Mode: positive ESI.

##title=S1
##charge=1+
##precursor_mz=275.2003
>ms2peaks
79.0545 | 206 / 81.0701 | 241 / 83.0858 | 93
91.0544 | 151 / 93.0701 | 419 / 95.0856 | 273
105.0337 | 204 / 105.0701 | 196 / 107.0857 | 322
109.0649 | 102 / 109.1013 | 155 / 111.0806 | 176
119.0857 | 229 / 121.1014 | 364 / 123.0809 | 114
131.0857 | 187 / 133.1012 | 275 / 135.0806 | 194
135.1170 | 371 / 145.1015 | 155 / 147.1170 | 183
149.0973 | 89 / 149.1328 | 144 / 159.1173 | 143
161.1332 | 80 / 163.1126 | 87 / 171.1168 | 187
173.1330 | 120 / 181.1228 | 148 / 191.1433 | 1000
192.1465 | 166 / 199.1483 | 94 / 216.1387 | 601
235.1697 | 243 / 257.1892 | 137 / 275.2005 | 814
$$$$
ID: The ion is C18H27O2+. Confidence 1.00. Retention time: 5.3 min.
Peak assignments: 79.0545 = C6H7+ | 81.0701 = C6H9+ | 83.0858 = C6H11+ | 91.0544 = C7H7+ | 93.0701 = C7H9+ | 95.0856 = C7H11+ | 105.0337 = C7H5O+ | 105.0701 = C8H9+ | 107.0857 = C8H11+ | 109.0649 = C7H9O+ | 109.1013 = C8H13+ | 111.0806 = C7H11O+ | 119.0857 = C9H11+ | 123.0809 = C8H11O+ | 131.0857 = C10H11+ | 133.1012 = C10H13+ | 135.0806 = C9H11O+ | 135.1170 = C10H15+ | 145.1015 = C11H13+ | 147.1170 = C11H15+ | 149.1328 = C11H17+ | 159.1173 = C12H15+ | 161.1332 = C12H17+ | 163.1126 = C11H15O+ | 171.1168 = C13H15+ | 173.1330 = C13H17+ | 181.1228 = C11H17O2+ | 191.1433 = C13H19O+ | 199.1483 = C15H19+ | 235.1697 = C15H23O2+ | 257.1892 = C18H25O+ | 275.2005 = precursor

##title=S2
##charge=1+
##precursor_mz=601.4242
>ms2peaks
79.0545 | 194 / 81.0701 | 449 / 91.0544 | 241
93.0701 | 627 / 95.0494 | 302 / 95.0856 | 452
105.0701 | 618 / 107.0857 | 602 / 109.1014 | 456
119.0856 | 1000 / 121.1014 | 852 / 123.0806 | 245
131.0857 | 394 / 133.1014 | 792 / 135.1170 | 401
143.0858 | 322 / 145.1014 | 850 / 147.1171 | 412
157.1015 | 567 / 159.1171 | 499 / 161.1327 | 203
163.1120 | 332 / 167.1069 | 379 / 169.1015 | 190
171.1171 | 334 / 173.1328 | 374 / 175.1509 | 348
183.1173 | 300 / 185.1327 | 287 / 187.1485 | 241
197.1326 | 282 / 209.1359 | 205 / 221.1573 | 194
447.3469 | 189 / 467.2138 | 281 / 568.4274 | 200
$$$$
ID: The ion is C40H57O4+. Confidence 1.00. Retention time: 5.3 min.
Peak assignments: 79.0545 = C6H7+ | 81.0701 = C6H9+ | 91.0544 = C7H7+ | 93.0701 = C7H9+ | 95.0494 = C6H7O+ | 95.0856 = C7H11+ | 105.0701 = C8H9+ | 107.0857 = C8H11+ | 109.1014 = C8H13+ | 119.0856 = C9H11+ | 123.0806 = C8H11O+ | 131.0857 = C10H11+ | 133.1014 = C10H13+ | 135.1170 = C10H15+ | 143.0858 = C11H11+ | 145.1014 = C11H13+ | 147.1171 = C11H15+ | 157.1015 = C12H13+ | 159.1171 = C12H15+ | 161.1327 = C12H17+ | 163.1120 = C11H15O+ | 167.1069 = C10H15O2+ | 169.1015 = C13H13+ | 171.1171 = C13H15+ | 173.1328 = C13H17+ | 183.1173 = C14H15+ | 185.1327 = C14H17+ | 187.1485 = C14H19+ | 197.1326 = C15H17+ | 447.3469 = C28H47O4+

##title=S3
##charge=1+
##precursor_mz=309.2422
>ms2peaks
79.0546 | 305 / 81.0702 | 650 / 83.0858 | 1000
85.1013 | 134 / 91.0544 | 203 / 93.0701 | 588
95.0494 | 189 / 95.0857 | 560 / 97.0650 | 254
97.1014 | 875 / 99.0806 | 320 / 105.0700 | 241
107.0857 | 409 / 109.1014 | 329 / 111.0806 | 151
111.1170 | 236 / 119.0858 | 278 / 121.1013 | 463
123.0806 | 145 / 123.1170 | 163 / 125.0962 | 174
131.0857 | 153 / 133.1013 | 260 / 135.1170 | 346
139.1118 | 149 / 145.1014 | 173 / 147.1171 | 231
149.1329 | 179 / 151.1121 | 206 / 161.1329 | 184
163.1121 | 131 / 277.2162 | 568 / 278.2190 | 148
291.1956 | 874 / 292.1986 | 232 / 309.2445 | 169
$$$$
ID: The ion is C19H33O3+. Likely class: Fatty Acyls. Confidence 1.00. Retention time: 5.3 min.
Peak assignments: 79.0546 = C6H7+ | 81.0702 = C6H9+ | 83.0858 = C6H11+ | 85.1013 = C6H13+ | 91.0544 = C7H7+ | 93.0701 = C7H9+ | 95.0494 = C6H7O+ | 95.0857 = C7H11+ | 97.0650 = C6H9O+ | 97.1014 = C7H13+ | 99.0806 = C6H11O+ | 105.0700 = C8H9+ | 107.0857 = C8H11+ | 109.1014 = C8H13+ | 111.0806 = C7H11O+ | 111.1170 = C8H15+ | 119.0858 = C9H11+ | 123.0806 = C8H11O+ | 123.1170 = C9H15+ | 125.0962 = C8H13O+ | 131.0857 = C10H11+ | 133.1013 = C10H13+ | 135.1170 = C10H15+ | 139.1118 = C9H15O+ | 145.1014 = C11H13+ | 147.1171 = C11H15+ | 149.1329 = C11H17+ | 151.1121 = C10H15O+ | 161.1329 = C12H17+ | 163.1121 = C11H15O+ | 277.2162 = C18H29O2+ | 309.2445 = precursor

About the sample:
Species: Zea mays with Bacillus subtilis
Mass spectrometer: Q-Exactive
Preparation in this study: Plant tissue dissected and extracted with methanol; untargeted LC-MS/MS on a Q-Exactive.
Material: corn plant tissue
Extract: methanol
Treatment: Bacillus subtilis inoculation
Data set: Corn-Bacillus Interaction V
Keywords: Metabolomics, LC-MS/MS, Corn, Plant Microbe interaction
